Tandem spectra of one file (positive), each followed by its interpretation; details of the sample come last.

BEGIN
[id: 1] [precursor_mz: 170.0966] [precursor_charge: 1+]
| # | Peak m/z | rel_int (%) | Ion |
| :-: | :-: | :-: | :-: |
| 1 | 93.0579 | 100 | C6H7N+• |
| 2 | 170.0966 | 26 | precursor |
| 3 | 92.0501 | 19 | C6H6N+ |
| 4 | 65.0394 | 14 | C5H5+ |
| 5 | 94.0611 | 12 |  |
| 6 | 72.0452 | 7 |  |
| 7 | 66.0471 | 7 |  |
| 8 | 55.0550 | 6 | C4H7+ |
| 9 | 152.0625 | 4 |  |
| 10 | 69.0704 | 1 |  |
| 11 | 89.0713 | 1 |  |
| 12 | 71.9296 | 1 |  |
END
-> Ion formula C12H12N+; adduct and structure open. Likely class: Benzene and substituted derivatives. Estimated probability 1.00. Retention 1488 s.

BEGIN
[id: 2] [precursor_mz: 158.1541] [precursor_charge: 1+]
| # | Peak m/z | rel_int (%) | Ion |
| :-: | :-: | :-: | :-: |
| 1 | 58.0660 | 100 | C3H8N+ |
| 2 | 158.1544 | 90 | precursor |
| 3 | 57.0703 | 36 | C4H9+ |
| 4 | 76.9331 | 34 |  |
| 5 | 102.0917 | 17 | C5H12NO+ |
| 6 | 55.0547 | 11 | C4H7+ |
| 7 | 115.0543 | 10 |  |
| 8 | 53.0028 | 9 |  |
| 9 | 59.9309 | 8 |  |
| 10 | 115.0192 | 8 |  |
| 11 | 123.1175 | 7 | C9H15+ |
| 12 | 68.8804 | 6 |  |
| 13 | 72.0807 | 6 | C4H10N+ |
END
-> C9H20NO+; most likely C9H19NO as [M+H]+. No structure assigned. Estimated probability 0.94. Retention 1474 s.
Possible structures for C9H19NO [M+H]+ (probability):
- 0.62 2,2,6,6-Tetramethyl-4-piperidinol, CC1(C)CC(O)CC(C)(C)N1
- 0.38 none of these

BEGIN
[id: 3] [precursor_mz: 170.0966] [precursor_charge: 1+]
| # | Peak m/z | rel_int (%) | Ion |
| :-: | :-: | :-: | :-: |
| 1 | 93.0580 | 100 | C6H7N+• |
| 2 | 170.0967 | 34 | precursor |
| 3 | 92.0501 | 23 | C6H6N+ |
| 4 | 55.0550 | 13 | C4H7+ |
| 5 | 65.0394 | 13 | C5H5+ |
| 6 | 72.0451 | 12 |  |
| 7 | 69.0702 | 8 |  |
| 8 | 66.0469 | 5 |  |
| 9 | 55.9351 | 3 |  |
| 10 | 94.0611 | 3 |  |
| 11 | 152.0619 | 2 |  |
| 12 | 57.0704 | 2 |  |
| 13 | 79.0547 | 2 |  |
| 14 | 107.0856 | 2 |  |
| 15 | 81.0702 | 1 |  |
| 16 | 73.0650 | 1 |  |
| 17 | 84.9284 | 1 |  |
| 18 | 53.0030 | 1 |  |
END
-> Ion formula C12H12N+; adduct and structure open. Likely class: Benzene and substituted derivatives. Estimated probability 1.00. Retention 1484 s.

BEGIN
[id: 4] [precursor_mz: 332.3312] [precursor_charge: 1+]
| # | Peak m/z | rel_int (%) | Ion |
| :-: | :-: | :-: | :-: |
| 1 | 91.0549 | 100 | C7H7+ |
| 2 | 58.0660 | 22 | C3H8N+ |
| 3 | 65.0394 | 12 | C5H5+ |
| 4 | 240.2685 | 10 | C16H34N+ |
| 5 | 332.3321 | 5 | precursor |
| 6 | 92.0579 | 4 |  |
| 7 | 167.9944 | 4 |  |
| 8 | 156.9543 | 2 |  |
| 9 | 57.0705 | 1 |  |
| 10 | 241.2722 | 1 |  |
END
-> [M]+ of C23H42N: Benzyl-dimethyl-tetradecylammonium, CCCCCCCCCCCCCC[N+](C)(C)Cc1ccccc1, or an isomer much like it. Likely class: Benzene and substituted derivatives. Estimated probability 0.95. Retention 1489 s.
Possible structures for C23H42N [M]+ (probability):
- 0.95 Benzyl-dimethyl-tetradecylammonium, CCCCCCCCCCCCCC[N+](C)(C)Cc1ccccc1
- 0.05 none of these

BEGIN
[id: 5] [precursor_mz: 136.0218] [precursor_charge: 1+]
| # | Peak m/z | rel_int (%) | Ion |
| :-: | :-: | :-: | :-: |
| 1 | 136.0217 | 100 | precursor |
| 2 | 109.0111 | 44 | C6H5S+ |
| 3 | 65.0394 | 15 | C5H5+ |
| 4 | 91.0549 | 10 |  |
| 5 | 95.0493 | 5 |  |
| 6 | 53.0392 | 3 |  |
| 7 | 93.0576 | 2 |  |
| 8 | 121.0888 | 2 |  |
| 9 | 71.0296 | 2 |  |
| 10 | 81.0702 | 2 |  |
| 11 | 110.0146 | 2 |  |
| 12 | 79.0542 | 2 |  |
| 13 | 94.0651 | 2 |  |
| 14 | 68.9799 | 2 |  |
| 15 | 81.0333 | 2 |  |
| 16 | 119.0364 | 1 |  |
| 17 | 53.0027 | 1 |  |
| 18 | 94.0403 | 1 |  |
END
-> Ion formula C7H6NS+; adduct and structure open. Likely class: Benzothiazoles. Estimated probability 1.00. Retention 1450 s.

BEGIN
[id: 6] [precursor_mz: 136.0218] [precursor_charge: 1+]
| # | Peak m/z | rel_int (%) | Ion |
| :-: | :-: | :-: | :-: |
| 1 | 136.0218 | 100 | precursor |
| 2 | 109.0111 | 38 | C6H5S+ |
| 3 | 65.0395 | 13 | C5H5+ |
| 4 | 91.0549 | 8 |  |
| 5 | 95.0494 | 7 |  |
| 6 | 53.0391 | 4 |  |
| 7 | 67.9354 | 2 |  |
| 8 | 81.0704 | 2 |  |
| 9 | 94.0416 | 2 |  |
| 10 | 121.0889 | 2 |  |
| 11 | 93.0577 | 2 |  |
| 12 | 80.0348 | 1 |  |
| 13 | 120.0808 | 1 |  |
| 14 | 79.0546 | 1 |  |
| 15 | 68.9795 | 1 |  |
| 16 | 110.0143 | 1 |  |
| 17 | 95.0854 | 1 |  |
| 18 | 108.0033 | 1 |  |
END
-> Ion formula C7H6NS+; adduct and structure open. Likely class: Benzothiazoles. Estimated probability 1.00. Retention 1419 s.

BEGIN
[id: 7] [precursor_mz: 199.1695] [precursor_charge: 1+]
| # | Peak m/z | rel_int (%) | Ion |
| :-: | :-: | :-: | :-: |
| 1 | 69.0707 | 100 | C5H9+ |
| 2 | 76.9337 | 34 |  |
| 3 | 55.0551 | 24 | C4H7+ |
| 4 | 135.9704 | 23 |  |
| 5 | 94.9442 | 17 |  |
| 6 | 117.9600 | 13 |  |
| 7 | 53.0026 | 12 | C3HO+ |
| 8 | 111.1172 | 11 | C8H15+ |
| 9 | 59.9308 | 9 |  |
| 10 | 70.0736 | 8 |  |
| 11 | 67.0546 | 4 | C5H7+ |
| 12 | 57.0704 | 4 |  |
| 13 | 158.9862 | 3 |  |
| 14 | 112.1198 | 3 |  |
| 15 | 83.0858 | 3 |  |
| 16 | 72.9377 | 3 |  |
| 17 | 79.0543 | 2 |  |
| 18 | 74.0967 | 2 |  |
END
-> Ion formula C12H23O2+; adduct and structure open. Estimated probability 1.00. Retention 1489 s.

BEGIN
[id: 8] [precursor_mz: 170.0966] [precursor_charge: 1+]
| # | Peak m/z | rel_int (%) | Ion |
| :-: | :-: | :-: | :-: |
| 1 | 93.0580 | 100 | C6H7N+• |
| 2 | 170.0967 | 34 | precursor |
| 3 | 92.0501 | 24 | C6H6N+ |
| 4 | 65.0394 | 12 | C5H5+ |
| 5 | 66.0472 | 7 |  |
| 6 | 152.0620 | 4 |  |
| 7 | 55.0551 | 3 |  |
| 8 | 94.0613 | 3 |  |
| 9 | 72.0452 | 3 |  |
| 10 | 168.0809 | 2 |  |
| 11 | 69.0706 | 2 |  |
| 12 | 153.0700 | 1 |  |
| 13 | 95.0500 | 1 |  |
END
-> Ion formula C12H12N+; adduct and structure open. Likely class: Benzene and substituted derivatives. Estimated probability 1.00. Retention 1494 s.

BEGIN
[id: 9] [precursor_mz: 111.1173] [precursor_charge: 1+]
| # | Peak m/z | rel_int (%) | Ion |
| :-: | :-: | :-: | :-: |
| 1 | 69.0706 | 100 | C5H9+ |
| 2 | 55.0550 | 61 | C4H7+ |
| 3 | 53.0027 | 20 |  |
| 4 | 91.0544 | 8 |  |
| 5 | 67.0546 | 6 | C5H7+ |
| 6 | 57.0703 | 6 | C4H9+ |
| 7 | 53.0393 | 5 | C4H5+ |
| 8 | 57.0891 | 4 |  |
END
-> Ion formula C8H15+; adduct and structure open. Estimated probability 1.00. Retention 1477 s.

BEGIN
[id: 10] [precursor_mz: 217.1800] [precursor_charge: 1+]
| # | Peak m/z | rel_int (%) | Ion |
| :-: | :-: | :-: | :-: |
| 1 | 69.0706 | 100 | C5H9+ |
| 2 | 55.0550 | 35 | C4H7+ |
| 3 | 89.0599 | 21 |  |
| 4 | 111.1170 | 20 | C8H15+ |
| 5 | 73.0650 | 19 | C4H9O+ |
| 6 | 57.0703 | 17 | C4H9+ |
| 7 | 53.0029 | 13 | C3HO+ |
| 8 | 71.0858 | 5 | C5H11+ |
| 9 | 153.9368 | 4 |  |
| 10 | 177.8199 | 4 |  |
| 11 | 86.0967 | 4 |  |
| 12 | 63.9984 | 4 |  |
END
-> C12H25O3+; most likely C12H24O3 as [M+H]+. No structure assigned. Estimated probability 0.94. Retention 1477 s.
Possible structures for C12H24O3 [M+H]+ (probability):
- 0.28 CC(C)C(=O)OCC(C)(C)C(O)C(C)C
- 0.07 (1-hydroxy-2,2,4-trimethylpentan-3-yl) 2-methylpropanoate, CC(C)C(=O)OC(C(C)C)C(C)(C)CO
- 0.03 3-hydroxy-2,4,4-trimethylpentyl 2-methylpropanoate, CC(C)C(=O)OCC(C)C(O)C(C)(C)C
- 0.03 CC(C)C(=O)OC(C(C)CO)C(C)(C)C
- 0.59 none of these

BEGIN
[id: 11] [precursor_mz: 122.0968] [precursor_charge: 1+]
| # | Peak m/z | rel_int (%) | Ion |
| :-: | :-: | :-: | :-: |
| 1 | 122.0968 | 100 | precursor |
| 2 | 80.0502 | 17 | C5H6N+ |
| 3 | 56.9657 | 17 |  |
| 4 | 79.0550 | 17 | C6H7+ |
| 5 | 107.0735 | 15 | C7H9N+• |
| 6 | 81.0701 | 7 | C6H9+ |
| 7 | 95.0498 | 3 |  |
| 8 | 94.0657 | 3 | C6H8N+ |
| 9 | 53.0391 | 3 | C4H5+ |
| 10 | 96.0447 | 3 |  |
| 11 | 88.0236 | 3 |  |
| 12 | 67.0546 | 2 | C5H7+ |
END
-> Ion formula C8H12N+; adduct and structure open. Likely class: Pyridines and derivatives. Estimated probability 1.00. Retention 1488 s.

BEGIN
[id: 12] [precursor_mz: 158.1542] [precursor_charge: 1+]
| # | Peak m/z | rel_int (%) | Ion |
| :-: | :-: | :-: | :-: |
| 1 | 158.1541 | 100 | precursor |
| 2 | 102.0918 | 83 | C5H12NO+ |
| 3 | 57.0707 | 72 | C4H9+ |
| 4 | 58.0659 | 33 | C3H8N+ |
| 5 | 53.0026 | 15 |  |
| 6 | 76.9331 | 5 |  |
| 7 | 143.0739 | 5 |  |
| 8 | 55.0549 | 5 | C4H7+ |
| 9 | 59.9306 | 4 |  |
| 10 | 95.0860 | 4 | C7H11+ |
| 11 | 85.0653 | 4 | C5H9O+ |
| 12 | 69.0703 | 3 | C5H9+ |
| 13 | 74.0599 | 3 |  |
END
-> C9H20NO+; most likely C9H19NO as [M+H]+. No structure assigned. Estimated probability 0.92. Retention 1419 s.

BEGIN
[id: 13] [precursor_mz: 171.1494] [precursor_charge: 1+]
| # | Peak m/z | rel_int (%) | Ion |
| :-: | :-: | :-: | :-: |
| 1 | 93.0580 | 100 | C6H7N+• |
| 2 | 72.0451 | 85 | C3H6NO+ |
| 3 | 55.0551 | 42 | C4H7+ |
| 4 | 92.0500 | 32 | C6H6N+ |
| 5 | 94.0608 | 24 |  |
| 6 | 89.0711 | 20 | C3H9N2O+ |
| 7 | 69.0702 | 18 | C5H9+ |
| 8 | 71.9296 | 9 |  |
| 9 | 171.1489 | 7 | precursor |
| 10 | 125.9612 | 7 |  |
| 11 | 66.0470 | 7 |  |
| 12 | 65.0391 | 6 | C5H5+ |
| 13 | 72.9377 | 5 |  |
| 14 | 61.0762 | 4 | C2H9N2+ |
| 15 | 54.9205 | 3 |  |
END
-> C9H19N2O+; most likely C9H18N2O as [M+H]+. No structure assigned. Estimated probability 0.94. Retention 1486 s.
Possible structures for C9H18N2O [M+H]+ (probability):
- 0.47 3-Cyclohexyl-1,1-dimethylurea, CN(C)C(=O)NC1CCCCC1
- 0.53 none of these

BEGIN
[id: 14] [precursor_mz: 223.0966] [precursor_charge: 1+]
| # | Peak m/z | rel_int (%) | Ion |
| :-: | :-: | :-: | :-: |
| 1 | 149.0235 | 100 | C8H5O3+ |
| 2 | 65.0394 | 53 | C5H5+ |
| 3 | 121.0286 | 38 | C7H5O2+ |
| 4 | 72.9379 | 34 |  |
| 5 | 56.9431 | 23 |  |
| 6 | 131.9747 | 18 |  |
| 7 | 91.0549 | 13 | C7H7+ |
| 8 | 121.0398 | 12 |  |
| 9 | 111.0444 | 11 | C6H7O2+ |
| 10 | 90.9483 | 11 |  |
| 11 | 132.9590 | 9 |  |
| 12 | 113.9638 | 8 |  |
| 13 | 93.0336 | 8 | C6H5O+ |
| 14 | 93.0702 | 6 | C7H9+ |
| 15 | 95.0494 | 5 | C6H7O+ |
| 16 | 79.0546 | 5 | C6H7+ |
| 17 | 58.0656 | 5 |  |
| 18 | 150.0271 | 4 |  |
END
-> C12H15O4+; most likely C12H14O4 as [M+H]+. No structure assigned. Estimated probability 0.99. Retention 1439 s.

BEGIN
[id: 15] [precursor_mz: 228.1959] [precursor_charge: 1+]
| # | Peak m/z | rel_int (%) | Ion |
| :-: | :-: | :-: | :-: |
| 1 | 67.0550 | 100 | C5H7+ |
| 2 | 118.9680 | 92 |  |
| 3 | 55.0551 | 75 | C4H7+ |
| 4 | 95.0861 | 70 | C7H11+ |
| 5 | 81.0706 | 65 | C6H9+ |
| 6 | 79.0550 | 45 | C6H7+ |
| 7 | 59.9307 | 41 |  |
| 8 | 211.0581 | 40 |  |
| 9 | 212.0661 | 38 |  |
| 10 | 197.0424 | 35 |  |
| 11 | 60.9384 | 34 |  |
| 12 | 109.1015 | 33 | C8H13+ |
| 13 | 91.0544 | 29 | C7H7+ |
| 14 | 83.0860 | 15 | C6H11+ |
| 15 | 69.0702 | 14 | C5H9+ |
| 16 | 57.0704 | 13 | C4H9+ |
| 17 | 119.9756 | 13 |  |
| 18 | 77.9412 | 12 |  |
END
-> Ion formula C13H26NO2+; adduct and structure open. Estimated probability 0.98. Retention 1414 s.

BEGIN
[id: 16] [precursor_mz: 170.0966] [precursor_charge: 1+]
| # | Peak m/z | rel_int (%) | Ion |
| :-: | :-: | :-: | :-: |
| 1 | 93.0580 | 100 | C6H7N+• |
| 2 | 170.0967 | 48 | precursor |
| 3 | 92.0501 | 26 | C6H6N+ |
| 4 | 72.0453 | 14 |  |
| 5 | 65.0390 | 11 | C5H5+ |
| 6 | 55.0547 | 9 | C4H7+ |
| 7 | 97.0079 | 8 |  |
| 8 | 69.0702 | 8 |  |
| 9 | 55.9351 | 6 |  |
| 10 | 67.0548 | 6 | C5H7+ |
| 11 | 152.0618 | 4 |  |
| 12 | 146.9611 | 4 |  |
| 13 | 134.0603 | 3 |  |
| 14 | 94.0607 | 3 |  |
| 15 | 83.0860 | 3 |  |
| 16 | 81.0701 | 2 |  |
| 17 | 107.0858 | 2 |  |
| 18 | 153.0695 | 2 |  |
END
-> Ion formula C12H12N+; adduct and structure open. Likely class: Benzene and substituted derivatives. Estimated probability 1.00. Retention 1440 s.

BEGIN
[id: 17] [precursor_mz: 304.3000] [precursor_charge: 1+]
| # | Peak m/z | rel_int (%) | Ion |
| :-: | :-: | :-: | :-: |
| 1 | 91.0549 | 100 | C7H7+ |
| 2 | 92.0582 | 53 |  |
| 3 | 58.0660 | 26 | C3H8N+ |
| 4 | 65.0394 | 12 | C5H5+ |
| 5 | 213.2409 | 9 |  |
| 6 | 59.0694 | 6 |  |
| 7 | 66.0427 | 5 |  |
| 8 | 212.2374 | 4 | C14H30N+ |
| 9 | 93.0611 | 3 |  |
END
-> [M]+ of C21H38N: Benzododecinium, CCCCCCCCCCCC[N+](C)(C)Cc1ccccc1, or an isomer much like it. Likely class: Benzene and substituted derivatives. Estimated probability 0.99. Retention 1455 s.
Possible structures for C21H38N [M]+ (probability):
- 0.99 Benzododecinium, CCCCCCCCCCCC[N+](C)(C)Cc1ccccc1
- 0.01 none of these

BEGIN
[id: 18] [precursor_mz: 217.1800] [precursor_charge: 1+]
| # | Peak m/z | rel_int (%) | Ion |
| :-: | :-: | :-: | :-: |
| 1 | 69.0706 | 100 | C5H9+ |
| 2 | 55.0551 | 26 | C4H7+ |
| 3 | 111.1170 | 18 | C8H15+ |
| 4 | 57.0704 | 11 | C4H9+ |
| 5 | 53.0027 | 7 | C3HO+ |
| 6 | 123.0245 | 4 |  |
| 7 | 94.9003 | 3 |  |
| 8 | 153.9372 | 3 |  |
| 9 | 91.0548 | 3 |  |
| 10 | 89.0605 | 3 |  |
| 11 | 71.0498 | 3 |  |
| 12 | 67.0543 | 3 |  |
END
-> C12H25O3+; most likely C12H24O3 as [M+H]+. No structure assigned. Estimated probability 0.94. Retention 1488 s.
Possible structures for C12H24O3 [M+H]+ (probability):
- 0.28 CC(C)C(=O)OCC(C)(C)C(O)C(C)C
- 0.07 (1-hydroxy-2,2,4-trimethylpentan-3-yl) 2-methylpropanoate, CC(C)C(=O)OC(C(C)C)C(C)(C)CO
- 0.03 3-hydroxy-2,4,4-trimethylpentyl 2-methylpropanoate, CC(C)C(=O)OCC(C)C(O)C(C)(C)C
- 0.03 CC(C)C(=O)OC(C(C)CO)C(C)(C)C
- 0.59 none of these

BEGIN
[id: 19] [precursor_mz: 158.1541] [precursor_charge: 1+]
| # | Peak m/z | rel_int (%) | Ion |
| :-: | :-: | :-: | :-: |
| 1 | 158.1542 | 100 | precursor |
| 2 | 102.0919 | 91 | C5H12NO+ |
| 3 | 57.0708 | 53 | C4H9+ |
| 4 | 53.0026 | 11 |  |
| 5 | 58.0657 | 4 | C3H8N+ |
| 6 | 103.0950 | 2 |  |
| 7 | 55.0547 | 2 |  |
| 8 | 67.0545 | 2 |  |
| 9 | 113.9351 | 2 |  |
| 10 | 120.0829 | 2 |  |
| 11 | 83.8746 | 2 |  |
END
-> C9H20NO+; most likely C9H19NO as [M+H]+. No structure assigned. Estimated probability 0.96. Retention 1409 s.

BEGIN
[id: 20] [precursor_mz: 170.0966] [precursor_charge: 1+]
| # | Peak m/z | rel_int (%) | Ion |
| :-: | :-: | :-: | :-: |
| 1 | 93.0579 | 100 | C6H7N+• |
| 2 | 170.0967 | 40 | precursor |
| 3 | 92.0502 | 22 | C6H6N+ |
| 4 | 65.0393 | 14 | C5H5+ |
| 5 | 72.0452 | 13 |  |
| 6 | 55.0547 | 11 | C4H7+ |
| 7 | 55.9349 | 9 |  |
| 8 | 66.0468 | 8 |  |
| 9 | 69.0702 | 4 |  |
| 10 | 81.0703 | 4 |  |
| 11 | 94.0608 | 3 |  |
| 12 | 146.9612 | 2 |  |
| 13 | 91.0547 | 2 |  |
| 14 | 79.0547 | 2 |  |
| 15 | 53.0390 | 2 |  |
| 16 | 95.0494 | 2 |  |
| 17 | 83.0860 | 2 |  |
| 18 | 167.0731 | 2 |  |
END
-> Ion formula C12H12N+; adduct and structure open. Likely class: Benzene and substituted derivatives. Estimated probability 1.00. Retention 1473 s.

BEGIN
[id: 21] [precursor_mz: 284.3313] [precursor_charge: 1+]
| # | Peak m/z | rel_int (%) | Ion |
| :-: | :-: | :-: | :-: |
| 1 | 284.3315 | 100 | precursor |
| 2 | 60.0817 | 61 | C3H10N+ |
| 3 | 57.0704 | 21 | C4H9+ |
| 4 | 67.0547 | 13 |  |
| 5 | 55.0548 | 7 | C4H7+ |
| 6 | 58.0657 | 6 | C3H8N+ |
| 7 | 95.0856 | 6 |  |
| 8 | 195.0800 | 4 |  |
| 9 | 91.0549 | 4 |  |
| 10 | 71.0860 | 4 | C5H11+ |
END
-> C19H42N+; most likely C19H42N as [M]+. No structure assigned. Likely class: Organonitrogen compounds. Estimated probability 0.96. Retention 1496 s.
Possible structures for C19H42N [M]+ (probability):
- 0.17 cetrimonium, CCCCCCCCCCCCCCCC[N+](C)(C)C
- 0.83 none of these

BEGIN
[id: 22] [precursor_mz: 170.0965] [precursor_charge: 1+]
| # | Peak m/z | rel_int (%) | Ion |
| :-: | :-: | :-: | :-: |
| 1 | 93.0579 | 100 | C6H7N+• |
| 2 | 170.0967 | 22 | precursor |
| 3 | 92.0501 | 21 | C6H6N+ |
| 4 | 65.0394 | 13 | C5H5+ |
| 5 | 55.0551 | 11 | C4H7+ |
| 6 | 72.0452 | 11 |  |
| 7 | 66.0467 | 7 |  |
| 8 | 69.0704 | 5 |  |
| 9 | 55.9349 | 4 |  |
| 10 | 94.0611 | 3 |  |
| 11 | 97.0079 | 3 |  |
| 12 | 89.0711 | 2 |  |
| 13 | 79.0546 | 2 |  |
| 14 | 81.0703 | 2 |  |
| 15 | 152.0622 | 2 |  |
| 16 | 91.0545 | 2 |  |
| 17 | 95.0862 | 2 |  |
| 18 | 91.8586 | 2 |  |
END
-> Ion formula C12H12N+; adduct and structure open. Likely class: Benzene and substituted derivatives. Estimated probability 1.00. Retention 1462 s.

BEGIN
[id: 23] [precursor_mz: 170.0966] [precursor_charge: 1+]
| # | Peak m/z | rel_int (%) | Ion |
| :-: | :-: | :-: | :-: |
| 1 | 93.0580 | 100 | C6H7N+• |
| 2 | 170.0965 | 32 | precursor |
| 3 | 92.0501 | 20 | C6H6N+ |
| 4 | 72.0452 | 12 |  |
| 5 | 65.0394 | 11 | C5H5+ |
| 6 | 55.9349 | 9 |  |
| 7 | 55.0547 | 9 | C4H7+ |
| 8 | 66.0467 | 7 |  |
| 9 | 94.0612 | 5 |  |
| 10 | 69.0703 | 4 |  |
| 11 | 97.0081 | 4 |  |
| 12 | 152.0624 | 3 |  |
| 13 | 146.9615 | 3 |  |
| 14 | 67.0549 | 2 |  |
| 15 | 83.0856 | 2 |  |
| 16 | 153.0702 | 2 |  |
| 17 | 128.0624 | 2 |  |
| 18 | 168.0820 | 2 |  |
END
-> Ion formula C12H12N+; adduct and structure open. Likely class: Benzene and substituted derivatives. Estimated probability 1.00. Retention 1450 s.

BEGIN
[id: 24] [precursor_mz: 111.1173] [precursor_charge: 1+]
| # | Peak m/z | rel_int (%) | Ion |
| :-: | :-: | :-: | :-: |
| 1 | 69.0707 | 100 | C5H9+ |
| 2 | 55.0551 | 46 | C4H7+ |
| 3 | 53.0028 | 12 |  |
| 4 | 70.0738 | 4 |  |
| 5 | 93.0702 | 3 |  |
| 6 | 72.9377 | 3 |  |
| 7 | 81.0981 | 2 |  |
| 8 | 55.0183 | 2 |  |
| 9 | 69.0455 | 2 |  |
END
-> Ion formula C8H15+; adduct and structure open. Estimated probability 1.00. Retention 1490 s.

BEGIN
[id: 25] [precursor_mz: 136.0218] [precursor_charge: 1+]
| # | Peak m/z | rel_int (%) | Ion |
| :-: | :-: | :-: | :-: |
| 1 | 136.0218 | 100 | precursor |
| 2 | 109.0112 | 43 | C6H5S+ |
| 3 | 65.0394 | 14 | C5H5+ |
| 4 | 93.0575 | 8 |  |
| 5 | 95.0494 | 7 |  |
| 6 | 91.0544 | 6 |  |
| 7 | 53.0391 | 2 |  |
| 8 | 79.0547 | 2 |  |
| 9 | 110.0142 | 1 |  |
| 10 | 68.9795 | 1 |  |
| 11 | 94.0415 | 1 |  |
| 12 | 109.0650 | 1 |  |
| 13 | 71.9138 | 1 |  |
END
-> Ion formula C7H6NS+; adduct and structure open. Likely class: Benzothiazoles. Estimated probability 1.00. Retention 1436 s.

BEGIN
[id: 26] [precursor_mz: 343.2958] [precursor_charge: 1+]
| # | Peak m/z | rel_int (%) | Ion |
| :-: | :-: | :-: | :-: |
| 1 | 240.2326 | 100 | C15H30NO+ |
| 2 | 57.0707 | 57 | C4H9+ |
| 3 | 71.0859 | 25 | C5H11+ |
| 4 | 67.0548 | 20 | C5H7+ |
| 5 | 81.0703 | 13 | C6H9+ |
| 6 | 95.0859 | 11 | C7H11+ |
| 7 | 89.0601 | 9 |  |
| 8 | 58.0657 | 9 | C3H8N+ |
| 9 | 241.2368 | 9 |  |
| 10 | 85.1016 | 8 | C6H13+ |
| 11 | 109.1013 | 7 | C8H13+ |
| 12 | 55.0549 | 7 | C4H7+ |
| 13 | 79.0547 | 6 | C6H7+ |
| 14 | 53.0028 | 5 | C3HO+ |
END
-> Ion formula C19H39N2O3+; adduct and structure open. Likely class: Carboxylic acids and derivatives. Estimated probability 1.00. Retention 1409 s.

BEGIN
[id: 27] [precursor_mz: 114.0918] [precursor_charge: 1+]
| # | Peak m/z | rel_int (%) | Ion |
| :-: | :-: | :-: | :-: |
| 1 | 114.0917 | 100 | precursor |
| 2 | 69.0706 | 35 | C5H9+ |
| 3 | 55.0551 | 31 | C4H7+ |
| 4 | 79.0549 | 29 | C6H7+ |
| 5 | 74.0602 | 19 | C3H8NO+ |
| 6 | 72.0810 | 18 | C4H10N+ |
| 7 | 71.0293 | 15 |  |
| 8 | 80.0345 | 15 |  |
| 9 | 96.0810 | 13 | C6H10N+ |
| 10 | 73.0652 | 11 | C4H9O+ |
| 11 | 91.0577 | 7 |  |
| 12 | 100.0246 | 7 |  |
| 13 | 84.0810 | 4 | C5H10N+ |
| 14 | 55.0185 | 4 | C3H3O+ |
| 15 | 70.0655 | 4 | C4H8N+ |
| 16 | 67.0548 | 4 | C5H7+ |
| 17 | 93.0713 | 3 |  |
| 18 | 58.9982 | 3 |  |
END
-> Ion formula C6H12NO+; adduct and structure open. Estimated probability 1.00. Retention 1482 s.

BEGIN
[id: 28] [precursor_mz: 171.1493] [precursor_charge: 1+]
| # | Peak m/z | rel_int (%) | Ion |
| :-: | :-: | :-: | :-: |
| 1 | 93.0580 | 100 | C6H7N+• |
| 2 | 72.0452 | 74 | C3H6NO+ |
| 3 | 55.0551 | 55 | C4H7+ |
| 4 | 97.0081 | 30 |  |
| 5 | 92.0497 | 23 | C6H6N+ |
| 6 | 71.9297 | 22 |  |
| 7 | 69.0702 | 20 | C5H9+ |
| 8 | 94.0610 | 19 |  |
| 9 | 65.0390 | 10 | C5H5+ |
| 10 | 72.9374 | 10 |  |
| 11 | 57.0705 | 9 | C4H9+ |
| 12 | 125.9613 | 9 |  |
| 13 | 83.0858 | 9 | C6H11+ |
| 14 | 89.0711 | 6 | C3H9N2O+ |
| 15 | 67.0547 | 6 | C5H7+ |
| 16 | 148.9768 | 6 |  |
| 17 | 81.0701 | 6 | C6H9+ |
| 18 | 53.0392 | 5 | C4H5+ |
END
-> C9H19N2O+; most likely C9H18N2O as [M+H]+. No structure assigned. Estimated probability 0.92. Retention 1442 s.
Possible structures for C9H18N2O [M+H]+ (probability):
- 0.46 3-Cyclohexyl-1,1-dimethylurea, CN(C)C(=O)NC1CCCCC1
- 0.54 none of these

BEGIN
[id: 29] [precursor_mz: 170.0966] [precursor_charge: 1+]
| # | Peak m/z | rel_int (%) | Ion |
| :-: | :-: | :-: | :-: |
| 1 | 93.0579 | 100 | C6H7N+• |
| 2 | 170.0966 | 33 | precursor |
| 3 | 92.0501 | 25 | C6H6N+ |
| 4 | 97.0082 | 22 |  |
| 5 | 65.0394 | 17 | C5H5+ |
| 6 | 55.9352 | 11 |  |
| 7 | 72.0446 | 10 |  |
| 8 | 55.0547 | 10 | C4H7+ |
| 9 | 69.0702 | 8 |  |
| 10 | 66.0467 | 7 |  |
| 11 | 146.9616 | 3 |  |
| 12 | 94.0609 | 3 |  |
| 13 | 67.0546 | 3 |  |
| 14 | 152.0618 | 3 |  |
| 15 | 168.0801 | 2 |  |
| 16 | 78.9973 | 2 |  |
| 17 | 81.0704 | 2 |  |
| 18 | 120.0238 | 2 |  |
END
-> Ion formula C12H12N+; adduct and structure open. Likely class: Benzene and substituted derivatives. Estimated probability 1.00. Retention 1418 s.

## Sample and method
Instrument: Thermo-Fisher Q-Orbitrap MS/MS
Study design: Non-targeted UHPLC-Q-Exactive screening of pyrrolizidine alkaloids in Chinese medicinal plants. Runs are plant extracts.
Preparation in this study: UHPLC-Q-Exactive Orbitrap MS/MS of Chinese medicine extracts.
Data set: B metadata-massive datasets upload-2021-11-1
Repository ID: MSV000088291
